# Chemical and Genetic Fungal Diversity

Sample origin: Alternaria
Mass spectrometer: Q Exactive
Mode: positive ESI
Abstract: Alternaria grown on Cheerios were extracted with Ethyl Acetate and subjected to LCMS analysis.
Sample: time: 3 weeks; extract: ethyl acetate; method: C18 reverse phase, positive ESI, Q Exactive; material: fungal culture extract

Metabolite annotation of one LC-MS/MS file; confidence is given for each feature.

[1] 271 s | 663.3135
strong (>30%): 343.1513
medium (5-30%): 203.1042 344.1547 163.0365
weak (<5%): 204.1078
Ion formula C36H48NaO10+; adduct and structure open. Confidence 0.92.
Peaks: 163.0365 = C7H8NaO3+; 203.1042 = C11H16NaO2+; 343.1513 = C18H24NaO5+

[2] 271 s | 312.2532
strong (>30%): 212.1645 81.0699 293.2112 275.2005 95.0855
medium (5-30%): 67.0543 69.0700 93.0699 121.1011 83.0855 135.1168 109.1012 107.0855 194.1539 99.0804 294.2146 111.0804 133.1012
Ion formula C18H34NO3+; adduct and structure open. Confidence 1.00.
Peaks: 67.0543 = C5H7+; 69.0700 = C5H9+; 81.0699 = C6H9+; 83.0855 = C6H11+; 93.0699 = C7H9+; 95.0855 = C7H11+; 99.0804 = C6H11O+; 107.0855 = C8H11+; 109.1012 = C8H13+; 111.0804 = C7H11O+; 135.1168 = C10H15+; 194.1539 = C12H20NO+; 212.1645 = C12H22NO2+

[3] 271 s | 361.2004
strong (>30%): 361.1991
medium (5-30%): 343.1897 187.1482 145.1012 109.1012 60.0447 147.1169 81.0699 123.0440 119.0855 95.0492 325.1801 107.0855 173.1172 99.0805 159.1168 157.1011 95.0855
Ion formula C21H29O5+; adduct and structure open. Confidence 1.00.
Peaks: 81.0699 = C6H9+; 95.0492 = C6H7O+; 95.0855 = C7H11+; 99.0805 = C6H11O+; 107.0855 = C8H11+; 109.1012 = C8H13+; 119.0855 = C9H11+; 123.0440 = C7H7O2+; 145.1012 = C11H13+; 147.1169 = C11H15+; 157.1011 = C12H13+; 159.1168 = C12H15+; 173.1172 = C9H17O3+; 187.1482 = C14H19+; 325.1801 = C21H25O3+; 343.1897 = C21H27O4+; 361.1991 = C21H29O5+ precursor

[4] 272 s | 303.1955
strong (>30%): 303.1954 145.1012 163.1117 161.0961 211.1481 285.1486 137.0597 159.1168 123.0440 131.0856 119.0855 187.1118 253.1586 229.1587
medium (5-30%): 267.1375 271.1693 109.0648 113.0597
Ion formula C19H27O3+; adduct and structure open. Confidence 0.99.
Peaks: 109.0648 = C7H9O+; 113.0597 = C6H9O2+; 119.0855 = C9H11+; 123.0440 = C7H7O2+; 131.0856 = C10H11+; 137.0597 = C8H9O2+; 145.1012 = C11H13+; 159.1168 = C12H15+; 161.0961 = C11H13O+; 163.1117 = C11H15O+; 187.1118 = C13H15O+; 211.1481 = C16H19+; 229.1587 = C16H21O+; 253.1586 = C18H21O+; 271.1693 = C18H23O2+; 303.1954 = C19H27O3+ precursor

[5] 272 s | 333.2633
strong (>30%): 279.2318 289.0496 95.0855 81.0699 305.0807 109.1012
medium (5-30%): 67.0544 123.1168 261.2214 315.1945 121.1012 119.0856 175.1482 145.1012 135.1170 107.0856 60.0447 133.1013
Likely formula C18H36O5 ([M+H]+, ion C18H37O5+). Class: Fatty Acyls. Confidence 0.94.
Peaks: 67.0544 = C5H7+; 81.0699 = C6H9+; 95.0855 = C7H11+; 107.0856 = C8H11+; 109.1012 = C8H13+; 119.0856 = C9H11+; 123.1168 = C9H15+; 135.1170 = C10H15+; 145.1012 = C11H13+; 175.1482 = C13H19+; 261.2214 = C18H29O+; 279.2318 = C18H31O2+

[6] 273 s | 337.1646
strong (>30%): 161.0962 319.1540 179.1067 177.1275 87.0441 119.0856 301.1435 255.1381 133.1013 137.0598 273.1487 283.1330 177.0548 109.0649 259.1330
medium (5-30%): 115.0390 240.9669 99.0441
Likely formula C18H24O6 ([M+H]+, ion C18H25O6+). Confidence 0.75.
Possible structures for C18H24O6 [M+H]+ (probability): Dihydrotetrodecamycin, CC1OC(=O)C2=C1OC1C(O)C3(O)CCCCC3C(C)(C2=O)C1C 5%; CC(CCC(=O)O)C1=CCC2(C)OC3=C(CC12)C(=O)C(O)CC3O (in silico) 3%; other 92%
Peaks: 87.0441 = C4H7O2+; 99.0441 = C5H7O2+; 109.0649 = C7H9O+; 115.0390 = C5H7O3+; 119.0856 = C9H11+; 137.0598 = C8H9O2+; 161.0962 = C11H13O+; 177.0548 = C10H9O3+; 177.1275 = C12H17O+; 179.1067 = C11H15O2+; 255.1381 = C17H19O2+; 259.1330 = C16H19O3+; 273.1487 = C17H21O3+; 283.1330 = C18H19O3+; 301.1435 = C18H21O4+; 319.1540 = C18H23O5+

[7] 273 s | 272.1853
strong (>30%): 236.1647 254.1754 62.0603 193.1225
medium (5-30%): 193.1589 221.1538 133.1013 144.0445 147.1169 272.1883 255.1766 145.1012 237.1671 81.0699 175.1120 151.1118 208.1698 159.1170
Ion formula C14H26NO4+; adduct and structure open. Confidence 1.00.
Peaks: 62.0603 = C2H8NO+; 81.0699 = C6H9+; 145.1012 = C11H13+; 147.1169 = C11H15+; 151.1118 = C10H15O+; 159.1170 = C12H15+; 175.1120 = C12H15O+; 193.1225 = C12H17O2+; 193.1589 = C13H21O+; 208.1698 = C13H22NO+; 236.1647 = C14H22NO2+; 254.1754 = C14H24NO3+; 272.1883 = C14H26NO4+ precursor

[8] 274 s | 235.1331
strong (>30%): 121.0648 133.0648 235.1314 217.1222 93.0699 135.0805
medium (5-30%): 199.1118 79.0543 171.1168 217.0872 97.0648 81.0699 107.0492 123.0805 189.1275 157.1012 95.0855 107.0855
Unassigned.

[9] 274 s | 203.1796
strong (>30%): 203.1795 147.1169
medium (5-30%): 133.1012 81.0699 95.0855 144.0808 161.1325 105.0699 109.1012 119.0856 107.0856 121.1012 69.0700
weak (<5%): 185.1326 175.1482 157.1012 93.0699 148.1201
Ion formula C15H23+; adduct and structure open. Confidence 1.00.
Peaks: 69.0700 = C5H9+; 81.0699 = C6H9+; 93.0699 = C7H9+; 95.0855 = C7H11+; 105.0699 = C8H9+; 107.0856 = C8H11+; 109.1012 = C8H13+; 119.0856 = C9H11+; 147.1169 = C11H15+; 161.1325 = C12H17+; 175.1482 = C13H19+; 203.1795 = C15H23+ precursor

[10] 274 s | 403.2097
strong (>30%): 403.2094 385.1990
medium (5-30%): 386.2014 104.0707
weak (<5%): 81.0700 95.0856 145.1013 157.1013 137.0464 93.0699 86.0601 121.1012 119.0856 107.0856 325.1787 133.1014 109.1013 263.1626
Likely formula C21H32O6 ([M+Na]+, ion C21H32NaO6+). Confidence 0.94.
Peaks: 81.0700 = C6H9+; 93.0699 = C7H9+; 95.0856 = C7H11+; 107.0856 = C8H11+; 109.1013 = C8H13+; 119.0856 = C9H11+; 145.1013 = C11H13+; 157.1013 = C12H13+; 263.1626 = C14H24NaO3+; 325.1787 = C19H26NaO3+; 385.1990 = C21H30NaO5+; 403.2094 = C21H32NaO6+ precursor

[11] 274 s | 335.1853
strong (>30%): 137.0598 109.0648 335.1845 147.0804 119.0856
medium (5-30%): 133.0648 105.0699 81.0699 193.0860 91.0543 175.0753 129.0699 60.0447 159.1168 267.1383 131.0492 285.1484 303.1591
Ion formula C19H27O5+; adduct and structure open. Confidence 1.00.
Peaks: 81.0699 = C6H9+; 91.0543 = C7H7+; 105.0699 = C8H9+; 109.0648 = C7H9O+; 119.0856 = C9H11+; 129.0699 = C10H9+; 131.0492 = C9H7O+; 133.0648 = C9H9O+; 137.0598 = C8H9O2+; 147.0804 = C10H11O+; 159.1168 = C12H15+; 175.0753 = C11H11O2+; 193.0860 = C11H13O3+; 267.1383 = C18H19O2+; 285.1484 = C18H21O3+; 303.1591 = C18H23O4+; 335.1845 = C19H27O5+ precursor

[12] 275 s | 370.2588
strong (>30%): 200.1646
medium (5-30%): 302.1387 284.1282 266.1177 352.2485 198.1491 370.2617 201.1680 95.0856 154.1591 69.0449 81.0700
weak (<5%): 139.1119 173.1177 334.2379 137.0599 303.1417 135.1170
Ion formula C20H36NO5+; adduct and structure open. Confidence 0.97.
Peaks: 81.0700 = C6H9+; 95.0856 = C7H11+; 137.0599 = C8H9O2+; 139.1119 = C9H15O+; 154.1591 = C10H20N+; 173.1177 = C9H17O3+; 198.1491 = C11H20NO2+; 200.1646 = C11H22NO2+; 334.2379 = C20H32NO3+; 352.2485 = C20H34NO4+; 370.2617 = C20H36NO5+ precursor
